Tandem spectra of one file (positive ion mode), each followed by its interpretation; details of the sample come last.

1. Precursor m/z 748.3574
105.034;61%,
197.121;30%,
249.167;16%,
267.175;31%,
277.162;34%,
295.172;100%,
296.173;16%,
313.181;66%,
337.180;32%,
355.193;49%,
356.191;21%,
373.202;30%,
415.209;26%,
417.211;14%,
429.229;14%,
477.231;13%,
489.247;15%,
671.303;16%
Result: Ion formula C38H54NO14+; adduct and structure open. Retention time: 5.4 min.
Peak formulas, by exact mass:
m/z 671.303 C36H47O12+
m/z 489.247 C27H37O8+
m/z 417.211 C20H33O9+
m/z 415.209 C24H31O6+
m/z 356.191 C14H30NO9+
m/z 337.180 C22H25O3+
m/z 313.181 C20H25O3+
m/z 277.162 C13H25O6+
m/z 267.175 C19H23O+
m/z 249.167 C12H25O5+
m/z 105.034 C7H5O+

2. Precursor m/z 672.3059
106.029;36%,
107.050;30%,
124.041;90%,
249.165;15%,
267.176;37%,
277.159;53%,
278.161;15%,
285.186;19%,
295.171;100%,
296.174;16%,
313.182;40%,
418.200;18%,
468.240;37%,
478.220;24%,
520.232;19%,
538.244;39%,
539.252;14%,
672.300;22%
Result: Likely formula C35H45NO12 ([M+H]+, ion C35H46NO12+). Retention time: 5.5 min.
Peak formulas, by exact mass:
m/z 672.300 precursor
m/z 539.252 C27H39O11+
m/z 538.244 C30H36NO8+
m/z 478.220 C28H32NO6+
m/z 418.200 C26H28NO4+
m/z 285.186 C19H25O2+
m/z 277.159 C20H21O+
m/z 267.176 C19H23O+
m/z 249.165 C19H21+
m/z 124.041 C6H6NO2+
m/z 107.050 C7H7O+
m/z 106.029 C6H4NO+

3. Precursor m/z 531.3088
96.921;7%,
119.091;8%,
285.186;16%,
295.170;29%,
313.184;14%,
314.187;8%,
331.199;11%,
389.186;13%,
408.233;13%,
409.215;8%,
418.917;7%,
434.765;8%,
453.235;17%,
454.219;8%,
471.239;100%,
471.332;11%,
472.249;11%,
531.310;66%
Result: Not annotated. Retention time: 5.5 min.

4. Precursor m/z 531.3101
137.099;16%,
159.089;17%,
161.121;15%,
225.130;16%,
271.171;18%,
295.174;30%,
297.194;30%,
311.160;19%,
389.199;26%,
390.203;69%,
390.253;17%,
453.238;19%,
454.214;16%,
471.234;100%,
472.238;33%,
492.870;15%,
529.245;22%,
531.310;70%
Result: No annotation. Retention time: 5.5 min.

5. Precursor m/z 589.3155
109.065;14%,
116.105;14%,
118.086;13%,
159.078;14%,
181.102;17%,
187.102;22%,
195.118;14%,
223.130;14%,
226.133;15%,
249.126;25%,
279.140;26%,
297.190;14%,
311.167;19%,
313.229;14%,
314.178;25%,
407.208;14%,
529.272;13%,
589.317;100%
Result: Unknown. Retention time: 5.7 min.

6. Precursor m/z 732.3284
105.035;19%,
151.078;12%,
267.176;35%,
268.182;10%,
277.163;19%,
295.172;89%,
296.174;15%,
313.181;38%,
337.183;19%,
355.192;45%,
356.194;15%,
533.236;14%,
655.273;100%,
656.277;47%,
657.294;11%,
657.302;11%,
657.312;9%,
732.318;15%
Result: Ion formula C37H50NO14+; adduct and structure open. Retention time: 5.7 min.
Peak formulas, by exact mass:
m/z 732.318 precursor
m/z 657.294 C35H45O12+
m/z 655.273 C35H43O12+
m/z 533.236 C28H37O10+
m/z 337.183 C15H29O8+
m/z 313.181 C20H25O3+
m/z 277.163 C13H25O6+
m/z 267.176 C19H23O+
m/z 105.035 C7H5O+

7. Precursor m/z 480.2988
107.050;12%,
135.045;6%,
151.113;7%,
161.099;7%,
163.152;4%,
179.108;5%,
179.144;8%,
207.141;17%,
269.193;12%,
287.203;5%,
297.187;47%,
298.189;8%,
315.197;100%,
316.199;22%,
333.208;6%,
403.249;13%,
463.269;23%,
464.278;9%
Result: Likely formula C26H38O7 ([M+NH4]+, ion C26H42NO7+). Class: Prenol lipids. Retention time: 5.7 min.
Peak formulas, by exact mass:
m/z 463.269 C26H39O7+
m/z 403.249 C24H35O5+
m/z 333.208 C20H29O4+
m/z 315.197 C20H27O3+
m/z 297.187 C13H29O7+
m/z 287.203 C19H27O2+
m/z 269.193 C19H25O+
m/z 179.144 C12H19O+
m/z 179.108 C11H15O2+
m/z 151.113 C10H15O+
m/z 135.045 C8H7O2+
m/z 107.050 C7H7O+

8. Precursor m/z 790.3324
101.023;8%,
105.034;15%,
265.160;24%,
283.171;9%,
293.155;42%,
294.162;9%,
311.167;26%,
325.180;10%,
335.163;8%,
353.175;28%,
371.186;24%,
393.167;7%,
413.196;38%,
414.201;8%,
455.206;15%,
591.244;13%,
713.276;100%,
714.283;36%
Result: Ion formula C39H52NO16+; adduct and structure open. Retention time: 5.8 min.
Peak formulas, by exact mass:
m/z 713.276 C37H45O14+
m/z 591.244 C30H39O12+
m/z 455.206 C26H31O7+
m/z 353.175 C22H25O4+
m/z 335.163 C22H23O3+
m/z 325.180 C21H25O3+
m/z 293.155 C20H21O2+
m/z 283.171 C19H23O2+
m/z 265.160 C19H21O+
m/z 105.034 C7H5O+
m/z 101.023 C4H5O3+

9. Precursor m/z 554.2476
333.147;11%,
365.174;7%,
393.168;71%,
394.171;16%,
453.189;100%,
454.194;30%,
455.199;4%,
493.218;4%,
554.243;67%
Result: No annotation. Retention time: 5.8 min.

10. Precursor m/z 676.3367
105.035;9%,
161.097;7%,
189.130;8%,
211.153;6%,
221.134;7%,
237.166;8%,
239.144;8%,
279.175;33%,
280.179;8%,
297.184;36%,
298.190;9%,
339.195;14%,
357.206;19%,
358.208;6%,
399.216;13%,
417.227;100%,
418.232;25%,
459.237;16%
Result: Likely formula C35H46O12 ([M+NH4]+, ion C35H50NO12+). Retention time: 5.8 min.
Peak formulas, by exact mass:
m/z 459.237 C26H35O7+
m/z 399.216 C24H31O5+
m/z 357.206 C22H29O4+
m/z 339.195 C22H27O3+
m/z 297.184 C20H25O2+
m/z 279.175 C20H23O+
m/z 239.144 C17H19O+
m/z 237.166 C18H21+
m/z 221.134 C17H17+
m/z 161.097 C11H13O+
m/z 105.035 C7H5O+

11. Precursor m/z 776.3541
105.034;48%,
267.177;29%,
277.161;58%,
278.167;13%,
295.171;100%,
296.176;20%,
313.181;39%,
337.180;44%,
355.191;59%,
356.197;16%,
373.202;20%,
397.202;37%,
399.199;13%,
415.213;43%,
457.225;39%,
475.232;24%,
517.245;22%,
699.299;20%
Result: Ion formula C39H54NO15+; adduct and structure open. Retention time: 6.0 min.
Peak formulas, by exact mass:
m/z 699.299 C37H47O13+
m/z 355.191 C22H27O4+
m/z 337.180 C22H25O3+
m/z 295.171 C20H23O2+
m/z 105.034 C7H5O+

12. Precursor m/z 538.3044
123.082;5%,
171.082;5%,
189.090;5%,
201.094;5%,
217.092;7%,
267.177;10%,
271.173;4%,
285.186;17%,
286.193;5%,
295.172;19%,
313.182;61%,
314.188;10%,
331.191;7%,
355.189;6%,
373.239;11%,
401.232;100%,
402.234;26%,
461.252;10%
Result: Likely formula C28H40O9 ([M+NH4]+, ion C28H44NO9+). Class: Prenol lipids. Retention time: 6.0 min.
Peak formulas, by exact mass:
m/z 461.252 C26H37O7+
m/z 401.232 C24H33O5+
m/z 331.191 C20H27O4+
m/z 295.172 C13H27O7+
m/z 285.186 C19H25O2+
m/z 189.090 C12H13O2+
m/z 171.082 C12H11O+
m/z 123.082 C8H11O+

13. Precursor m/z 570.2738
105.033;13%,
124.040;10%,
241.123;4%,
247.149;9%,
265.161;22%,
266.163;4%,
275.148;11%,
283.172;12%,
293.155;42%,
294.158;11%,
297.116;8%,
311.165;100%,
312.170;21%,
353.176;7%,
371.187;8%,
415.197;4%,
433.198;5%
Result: Likely formula C31H36O9 ([M+NH4]+, ion C31H40NO9+). Retention time: 6.0 min.
Peak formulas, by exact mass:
m/z 433.198 C27H29O5+
m/z 415.197 C20H31O9+
m/z 371.187 C22H27O5+
m/z 311.165 C20H23O3+
m/z 297.116 C11H21O9+
m/z 293.155 C20H21O2+
m/z 275.148 C13H23O6+
m/z 247.149 C19H19+
m/z 241.123 C16H17O2+
m/z 105.033 C7H5O+

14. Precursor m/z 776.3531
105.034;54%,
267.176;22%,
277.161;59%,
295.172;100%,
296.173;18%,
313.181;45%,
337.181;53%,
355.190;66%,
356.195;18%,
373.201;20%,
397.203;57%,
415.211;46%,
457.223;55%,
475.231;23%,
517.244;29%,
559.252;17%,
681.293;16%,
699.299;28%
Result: Ion formula C39H54NO15+; adduct and structure open. Retention time: 6.0 min.
Peak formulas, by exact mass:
m/z 699.299 C37H47O13+
m/z 681.293 C37H45O12+
m/z 559.252 C30H39O10+
m/z 475.231 C26H35O8+
m/z 415.211 C24H31O6+
m/z 373.201 C22H29O5+
m/z 355.190 C22H27O4+
m/z 313.181 C20H25O3+
m/z 267.176 C19H23O+
m/z 105.034 C7H5O+

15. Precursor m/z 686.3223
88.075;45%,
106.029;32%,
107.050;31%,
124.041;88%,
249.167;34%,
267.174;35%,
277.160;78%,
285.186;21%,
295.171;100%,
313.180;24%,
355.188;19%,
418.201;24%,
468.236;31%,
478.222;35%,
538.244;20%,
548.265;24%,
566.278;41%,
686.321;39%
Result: Likely formula C36H47NO12 ([M+H]+, ion C36H48NO12+). Retention time: 6.1 min.
Peak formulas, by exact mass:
m/z 686.321 precursor
m/z 566.278 C32H40NO8+
m/z 538.244 C30H36NO8+
m/z 468.236 C27H34NO6+
m/z 418.201 C26H28NO4+
m/z 355.188 C22H27O4+
m/z 313.180 C20H25O3+
m/z 285.186 C19H25O2+
m/z 277.160 C20H21O+
m/z 267.174 C19H23O+
m/z 249.167 C12H25O5+
m/z 124.041 C6H6NO2+
m/z 107.050 C7H7O+
m/z 106.029 C6H4NO+
m/z 88.075 C4H10NO+

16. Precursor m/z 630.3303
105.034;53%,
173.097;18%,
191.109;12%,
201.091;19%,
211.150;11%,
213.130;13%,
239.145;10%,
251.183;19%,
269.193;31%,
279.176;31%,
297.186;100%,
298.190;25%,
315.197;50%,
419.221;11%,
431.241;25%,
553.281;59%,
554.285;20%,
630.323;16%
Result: Likely formula C34H44O10 ([M+NH4]+, ion C34H48NO10+). Class: Carboxylic acids and derivatives. Retention time: 6.2 min.
Peak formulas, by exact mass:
m/z 630.323 precursor
m/z 553.281 C32H41O8+
m/z 431.241 C25H35O6+
m/z 419.221 C27H31O4+
m/z 315.197 C20H27O3+
m/z 297.186 C20H25O2+
m/z 251.183 C12H27O5+
m/z 211.150 C16H19+
m/z 201.091 C13H13O2+
m/z 173.097 C12H13O+
m/z 105.034 C7H5O+

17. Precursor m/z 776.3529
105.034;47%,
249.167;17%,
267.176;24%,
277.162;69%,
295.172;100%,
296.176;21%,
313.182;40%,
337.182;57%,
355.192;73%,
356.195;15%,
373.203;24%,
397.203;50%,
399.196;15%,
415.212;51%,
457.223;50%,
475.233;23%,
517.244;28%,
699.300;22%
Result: Ion formula C39H54NO15+; adduct and structure open. Retention time: 6.2 min.
Peak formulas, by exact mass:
m/z 699.300 C37H47O13+
m/z 295.172 C13H27O7+
m/z 277.162 C13H25O6+
m/z 267.176 C19H23O+
m/z 249.167 C12H25O5+
m/z 105.034 C7H5O+

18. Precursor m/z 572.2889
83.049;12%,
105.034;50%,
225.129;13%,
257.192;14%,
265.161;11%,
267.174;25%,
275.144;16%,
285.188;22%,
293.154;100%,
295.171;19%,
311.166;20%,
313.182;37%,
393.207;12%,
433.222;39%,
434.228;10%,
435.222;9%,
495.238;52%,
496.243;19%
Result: Ion formula C31H42NO9+; adduct and structure open. Retention time: 6.2 min.
Peak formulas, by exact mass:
m/z 495.238 C29H35O7+
m/z 433.222 C24H33O7+
m/z 295.171 C20H23O2+
m/z 293.154 C20H21O2+
m/z 275.144 C20H19O+
m/z 267.174 C19H23O+
m/z 257.192 C18H25O+
m/z 225.129 C16H17O+
m/z 105.034 C7H5O+
m/z 83.049 C5H7O+

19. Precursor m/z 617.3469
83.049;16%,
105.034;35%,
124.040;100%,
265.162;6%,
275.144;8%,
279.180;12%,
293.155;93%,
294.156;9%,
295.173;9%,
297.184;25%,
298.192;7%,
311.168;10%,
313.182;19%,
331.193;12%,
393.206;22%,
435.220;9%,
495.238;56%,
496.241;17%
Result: No annotation. Retention time: 6.3 min.

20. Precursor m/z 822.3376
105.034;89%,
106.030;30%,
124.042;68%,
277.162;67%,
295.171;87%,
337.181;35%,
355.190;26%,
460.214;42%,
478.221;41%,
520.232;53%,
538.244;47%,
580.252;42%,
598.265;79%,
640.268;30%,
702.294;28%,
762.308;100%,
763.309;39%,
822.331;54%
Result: Likely formula C43H51NO15 ([M+H]+, ion C43H52NO15+). Retention time: 6.3 min.
Peak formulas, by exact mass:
m/z 822.331 precursor
m/z 762.308 C41H48NO13+
m/z 702.294 C39H44NO11+
m/z 580.252 C32H38NO9+
m/z 478.221 C28H32NO6+
m/z 355.190 C22H27O4+
m/z 337.181 C22H25O3+
m/z 295.171 C20H23O2+
m/z 277.162 C13H25O6+
m/z 106.030 C6H4NO+
m/z 105.034 C7H5O+

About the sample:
MS platform: Maxis II q-TOF
Preparation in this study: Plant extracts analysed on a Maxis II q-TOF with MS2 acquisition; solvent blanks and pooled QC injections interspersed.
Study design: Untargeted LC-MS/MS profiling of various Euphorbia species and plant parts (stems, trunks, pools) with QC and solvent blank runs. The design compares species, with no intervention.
Run type: pooled QC
Data set: Various plant parts
